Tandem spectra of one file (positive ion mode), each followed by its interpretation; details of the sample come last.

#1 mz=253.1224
strong (>30%): 221.096 [C16H13O+] 253.122 [precursor]
medium (5-30%): 194.073 [C14H10O+•] 222.104 [C16H14O+•] 223.112 [C16H15O+] 235.133
weak (<5%): 81.070 95.086 [C7H11+] 165.070 [C13H9+] 166.077 178.077 181.101 [C14H13+] 193.101 195.080 [C14H11O+]
Identity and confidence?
The ion is C17H17O2+. Eluted at 10.4 min.

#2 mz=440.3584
strong (>30%): 89.060 [C4H9O2+] 133.086 [C6H13O3+]
medium (5-30%): 85.101 [C6H13+] 177.112 [C8H17O4+] 229.216 [C14H29O2+] 283.175 [C12H27O7+] 423.332 [C22H47O7+]
weak (<5%): 117.091 273.243
What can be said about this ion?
Likely formula C22H46O7 ([M+NH4]+, ion C22H50NO7+). Likely class: Organooxygen compounds. Eluted at 10.4 min.
Ranked candidates for C22H46O7 [M+NH4]+: CCCCCCCCCCOCCOCCOCCOCCOCCOCCO, p=0.45; CC(C)CCCCCCCOCCOCCOCCOCCOCCOCCO, p=0.06; something else, p=0.49

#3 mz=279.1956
strong (>30%): 247.170 [C16H23O2+]
medium (5-30%): 81.070 [C6H9+] 95.086 [C7H11+] 121.101 [C9H13+] 145.101 [C11H13+] 149.023 159.117 [C12H15+] 191.106 [C12H15O2+] 201.164 [C15H21+] 205.122 [C13H17O2+] 219.174 [C15H23O+] 279.198 [precursor]
weak (<5%): 109.101 131.086 [C10H11+]
Identity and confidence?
The ion is C17H27O3+. Eluted at 10.4 min.

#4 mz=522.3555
strong (>30%): 104.107 [C5H14NO+] 184.073 [C5H15NO4P+]
medium (5-30%): 86.097 [C5H12N+] 125.000 [C2H6O4P+] 504.345 [C26H51NO6P+] 522.356 [precursor]
weak (<5%): 240.232
Identity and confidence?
lysophosphatidylcholine; LPC 18:1; C26H52NO7P; [M+H]+. The chain is known only by its carbons and double bonds. Eluted at 10.5 min.

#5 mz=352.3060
strong (>30%): 89.060 133.086 195.123 [C8H19O5+] 335.280 [C18H39O5+]
medium (5-30%): 85.101 [C6H13+] 107.070 [C4H11O3+] 151.097 [C6H15O4+] 177.112 229.216
weak (<5%): 83.086
Annotation?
Likely formula C18H38O5 ([M+NH4]+, ion C18H42NO5+). Likely class: Organooxygen compounds. Eluted at 10.5 min.
Ranked candidates for C18H38O5 [M+NH4]+: 2-[2-[2-(2-decoxyethoxy)ethoxy]ethoxy]ethanol, CCCCCCCCCCOCCOCCOCCOCCO, p=0.37; 2-[2-[2-[2-(8-methylnonoxy)ethoxy]ethoxy]ethoxy]ethanol, CC(C)CCCCCCCOCCOCCOCCOCCO, p=0.05; something else, p=0.58

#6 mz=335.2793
strong (>30%): 89.060 133.086
medium (5-30%): 81.070 [C6H9+] 83.086 [C6H11+] 85.101 [C6H13+] 95.086 [C7H11+] 151.097 [C6H15O4+] 177.112 195.123 [C8H19O5+] 261.185 264.241 335.278 [precursor]
weak (<5%): 107.070 [C4H11O3+] 246.230
What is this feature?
Likely formula C18H38O5 ([M+H]+, ion C18H39O5+). Eluted at 10.5 min.
Ranked candidates for C18H38O5 [M+H]+: 2-[2-[2-(2-decoxyethoxy)ethoxy]ethoxy]ethanol, CCCCCCCCCCOCCOCCOCCOCCO, p=0.30; 2-[2-[2-[2-(3-methylnonoxy)ethoxy]ethoxy]ethoxy]ethanol, CCCCCCC(C)CCOCCOCCOCCOCCO, p=0.07; 2-[2-[2-[2-(8-methylnonoxy)ethoxy]ethoxy]ethoxy]ethanol, CC(C)CCCCCCCOCCOCCOCCOCCO, p=0.06; 2-[2-[2-[2-(7-methylnonoxy)ethoxy]ethoxy]ethoxy]ethanol, CCC(C)CCCCCCOCCOCCOCCOCCO, p=0.03; something else, p=0.54

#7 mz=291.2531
strong (>30%): 89.060
medium (5-30%): 85.101 [C6H13+] 133.086 151.097 [C6H15O4+] 182.094 203.089 217.105
weak (<5%): 83.086 107.070 [C4H11O3+] 109.101 175.058 189.074 273.190
Annotation?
Likely formula C16H34O4 ([M+H]+, ion C16H35O4+). Eluted at 10.5 min.
Ranked candidates for C16H34O4 [M+H]+: 2-[2-(2-decoxyethoxy)ethoxy]ethanol, CCCCCCCCCCOCCOCCOCCO, p=0.30; 2-[2-[2-(8-methylnonoxy)ethoxy]ethoxy]ethanol, CC(C)CCCCCCCOCCOCCOCCO, p=0.16; 2-[2-[2-(7-methylnonoxy)ethoxy]ethoxy]ethanol, CCC(C)CCCCCCOCCOCCOCCO, p=0.06; 2-[2-[2-(3-methylnonoxy)ethoxy]ethoxy]ethanol, CCCCCCC(C)CCOCCOCCOCCO, p=0.06; something else, p=0.42

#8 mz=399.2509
strong (>30%): 199.073 [C6H16O5P+] 299.162 [C12H28O6P+ from *OP(=O)(OCCOCCCC)OCCOCCCC]
medium (5-30%): 83.086 [C6H11+] 98.984 [H4O4P+] 101.096 [C6H13O+ from *CCOCCCC] 125.000 [C2H6O4P+] 143.011 [C2H8O5P+] 399.253 [precursor]
weak (<5%): 243.100 [C8H20O6P+]
Identity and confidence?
[M+H]+ of Tri(butoxyethyl)phosphate (C18H39O7P); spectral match. CCCCOCCOP(=O)(OCCOCCCC)OCCOCCCC Regioisomers cannot be ruled out by MS2. Eluted at 10.5 min.

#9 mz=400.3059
strong (>30%): 89.060 121.065 [C8H9O+] 165.091 [C10H13O2+] 271.154 [C14H23O5+]
medium (5-30%): 93.070 [C7H9+] 133.086 147.080 [C10H11O+] 199.073 200.076 209.117 [C12H17O3+] 311.295 [C20H39O2+] 383.280 [C22H39O5+]
weak (<5%): 233.190 277.217
Best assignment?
The ion is C22H42NO5+. Eluted at 10.5 min.

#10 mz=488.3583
strong (>30%): 89.060 121.065 [C8H9O+] 133.086 165.091 [C10H13O2+] 233.190 [C16H25O+] 236.149 [C10H22NO5+] 277.218 359.208 [C18H31O7+] 470.386 471.333 [C26H47O7+]
medium (5-30%): 81.070 [C6H9+] 95.086 [C7H11+] 109.101 [C8H13+] 147.081 [C10H11O+]
Which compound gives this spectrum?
The ion is C26H50NO7+. Eluted at 10.5 min.

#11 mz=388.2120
strong (>30%): 102.055 [C4H8NO2+] 158.118 [C8H16NO2+]
medium (5-30%): 128.071 [C6H10NO2+] 184.133 [C10H18NO2+] 212.128 [C11H18NO3+]
weak (<5%): 156.066 286.201
Which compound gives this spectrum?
Tentative composition C22H30NO5+. Eluted at 10.5 min.

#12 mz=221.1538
strong (>30%): 165.091 [C10H13O2+] 193.159 [C13H21O+] 221.154 [precursor]
medium (5-30%): 107.086 [C8H11+] 147.081 [C10H11O+] 153.091 [C9H13O2+] 179.143 [C12H19O+] 203.143 [C14H19O+]
weak (<5%): 109.101 [C8H13+] 119.086 [C9H11+] 135.081 [C9H11O+] 137.096 [C9H13O+] 163.112 [C11H15O+] 185.133 [C14H17+]
Which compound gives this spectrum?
The ion is C14H21O2+. Eluted at 10.6 min.

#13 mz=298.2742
strong (>30%): 81.070 [C6H9+] 83.086 [C6H11+] 95.086 [C7H11+] 97.101 [C7H13+] 109.101 [C8H13+] 155.143 [C10H19O+] 245.227 [C18H29+] 263.237 [C18H31O+]
medium (5-30%): 85.101 [C6H13+] 121.101 [C9H13+] 123.117 [C9H15+] 137.133 [C10H17+] 280.264 [C18H34NO+] 281.247 [C18H33O2+]
Best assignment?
The ion is C18H36NO2+. Eluted at 10.6 min.

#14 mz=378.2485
strong (>30%): 129.018 [C5H5O4+] 185.081 [C9H13O4+]
medium (5-30%): 111.008 [C5H3O3+] 157.013 [C6H5O5+] 259.154 [C13H23O5+]
weak (<5%): 139.003
What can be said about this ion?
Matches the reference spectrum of Tributyl citrate. Formula C18H32O7, ion [M+NH4]+, structure CCCCOC(=O)CC(O)(CC(=O)OCCCC)C(=O)OCCCC. Regioisomers cannot be ruled out by MS2. Eluted at 10.6 min.

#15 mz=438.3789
strong (>30%): 85.101 [C6H13+] 89.060 393.322 [C21H45O6+]
medium (5-30%): 83.086 [C6H11+] 99.117 [C7H15+] 131.107 [C7H15O2+] 133.086 141.164 [C10H21+] 147.102 [C7H15O3+] 185.190 [C12H25O+] 229.217 [C14H29O2+] 251.088 273.243 287.259
What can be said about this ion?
Likely formula C23H48O6 ([M+NH4]+, ion C23H52NO6+). Eluted at 10.7 min.

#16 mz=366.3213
strong (>30%): 85.101 [C6H13+] 89.060 133.086 349.295 [C19H41O5+]
medium (5-30%): 83.086 [C6H11+] 87.044 [C4H7O2+] 99.117 [C7H15+] 103.075 [C5H11O2+] 117.091 [C6H13O2+] 141.164 [C10H21+] 185.190 [C12H25O+] 209.138 [C9H21O5+] 229.216 273.242 [C16H33O3+]
Annotation?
Likely formula C19H40O5 ([M+NH4]+, ion C19H44NO5+). Eluted at 10.7 min.

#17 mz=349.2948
strong (>30%): 85.101 [C6H13+] 89.060
medium (5-30%): 83.086 [C6H11+] 87.044 [C4H7O2+] 97.101 [C7H13+] 99.117 [C7H15+] 103.075 [C5H11O2+] 117.091 [C6H13O2+] 133.086 141.164 [C10H21+] 185.190 [C12H25O+]
weak (<5%): 107.070 151.097 [C6H15O4+] 349.297 [precursor]
Which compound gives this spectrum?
The ion is C19H41O5+. Eluted at 10.7 min.

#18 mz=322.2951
strong (>30%): 85.101 [C6H13+] 89.060
medium (5-30%): 83.086 [C6H11+] 87.044 [C4H7O2+] 131.107 [C7H15O2+] 147.102 [C7H15O3+] 229.216 [C14H29O2+] 287.258 [C17H35O3+] 305.269 [C17H37O4+]
weak (<5%): 165.112
Identity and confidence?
Likely formula C17H36O4 ([M+NH4]+, ion C17H40NO4+). Eluted at 10.7 min.
Ranked candidates for C17H36O4 [M+NH4]+: CCCCCCCCCCOCCOCCOCC(C)O (in silico), p=0.16; something else, p=0.84

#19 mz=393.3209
strong (>30%): 85.101 [C6H13+] 89.060 133.086 149.023
medium (5-30%): 81.070 [C6H9+] 83.086 [C6H11+] 87.081 [C5H11O+] 95.086 [C7H11+] 103.075 [C5H11O2+] 109.101 [C8H13+] 121.101 [C9H13+] 141.164 [C10H21+] 243.232 [C15H31O2+] 375.273
Annotation?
Likely formula C21H44O6 ([M+H]+, ion C21H45O6+). Eluted at 10.7 min.

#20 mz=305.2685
strong (>30%): 85.101 [C6H13+] 89.060
medium (5-30%): 83.086 [C6H11+] 87.044 [C4H7O2+] 131.107 [C7H15O2+]
weak (<5%): 103.075 147.102
Which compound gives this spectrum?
Likely formula C17H36O4 ([M+H]+, ion C17H37O4+). Eluted at 10.7 min.
Ranked candidates for C17H36O4 [M+H]+: CCCCCCCCCCOCCOCCOCC(C)O (in silico), p=0.17; CCCCCCCCCCOCCOCCOCCCO (in silico), p=0.03; something else, p=0.80

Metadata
Source given for the study: environmental samples
Acquired on: Q Exactive
Preparation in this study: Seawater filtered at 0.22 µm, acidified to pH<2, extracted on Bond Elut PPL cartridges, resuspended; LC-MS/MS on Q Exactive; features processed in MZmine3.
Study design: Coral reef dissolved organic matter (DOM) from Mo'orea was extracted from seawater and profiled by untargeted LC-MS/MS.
Setting: coral reef, Mo'orea
Method: Q Exactive LC-MS/MS, PPL extract
Material: seawater DOM (PPL extract)
Data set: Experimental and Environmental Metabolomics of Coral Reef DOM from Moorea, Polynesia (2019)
